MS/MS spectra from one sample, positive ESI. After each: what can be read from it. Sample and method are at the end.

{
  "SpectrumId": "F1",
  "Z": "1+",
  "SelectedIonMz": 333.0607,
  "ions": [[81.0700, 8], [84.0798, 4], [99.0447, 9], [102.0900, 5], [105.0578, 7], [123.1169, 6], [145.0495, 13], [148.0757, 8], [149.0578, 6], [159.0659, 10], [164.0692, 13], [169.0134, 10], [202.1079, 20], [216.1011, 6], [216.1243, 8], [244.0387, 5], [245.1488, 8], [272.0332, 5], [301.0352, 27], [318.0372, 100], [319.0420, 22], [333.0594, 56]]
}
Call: Likely formula C16H12O8 ([M+H]+, ion C16H13O8+). Class: Flavonoids. Confidence 0.98. Eluted at 3.5 min.
Peak formulas, by exact mass: 333.0594: precursor; 318.0372: C15H10O8+•; 169.0134: C7H5O5+ loss of C9H8O3; 99.0447: C5H7O2+

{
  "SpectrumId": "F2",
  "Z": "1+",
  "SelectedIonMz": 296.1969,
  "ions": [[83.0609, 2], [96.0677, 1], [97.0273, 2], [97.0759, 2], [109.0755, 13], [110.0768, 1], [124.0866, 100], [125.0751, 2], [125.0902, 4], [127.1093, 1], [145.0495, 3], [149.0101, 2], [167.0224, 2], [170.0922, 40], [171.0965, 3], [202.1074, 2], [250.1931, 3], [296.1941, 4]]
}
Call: Likely formula C15H25N3O3 ([M+H]+, ion C15H26N3O3+). Class: Carboxylic acids and derivatives. Confidence 0.99. Eluted at 3.5 min.
Peak formulas, by exact mass: 296.1941: precursor; 170.0922: C7H12N3O2+ loss of C8H14O; 124.0866: C6H10N3+ loss of C9H16O3; 109.0755: C6H9N2+ loss of C9H17NO3
Candidates for C15H25N3O3 [M+H]+, with the chance of each: CCCCCCCC(=O)NC(Cc1cncn1C)C(=O)O (in silico), p=0.11; CCCCCCCC(=O)NC(Cc1cn(C)cn1)C(=O)O (in silico), p=0.05; none of these, p=0.84

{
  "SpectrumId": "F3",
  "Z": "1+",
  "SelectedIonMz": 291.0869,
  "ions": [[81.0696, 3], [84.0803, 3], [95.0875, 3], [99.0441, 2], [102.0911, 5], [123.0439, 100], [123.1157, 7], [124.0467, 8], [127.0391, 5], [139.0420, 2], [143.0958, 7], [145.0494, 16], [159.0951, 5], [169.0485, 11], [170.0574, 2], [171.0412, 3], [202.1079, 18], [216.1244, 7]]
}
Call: Likely formula C15H14O6 ([M+H]+, ion C15H15O6+). Confidence 0.99. Eluted at 3.2 min.
Peak formulas, by exact mass: 169.0485: C8H9O4+ loss of C7H6O2; 145.0494: C6H9O4+ loss of C9H6O2; 127.0391: C6H7O3+ loss of C9H8O3; 123.0439: C7H7O2+ loss of C8H8O4
Candidates for C15H14O6 [M+H]+, with the chance of each: 3-Hydroxyphloretin, O=C(CCc1ccc(O)c(O)c1)c1c(O)cc(O)cc1O, p=0.11; none of these, p=0.89

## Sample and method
Organism: Malus domestica
Instrument: maXis
Strain: Granny
Material: apple cider
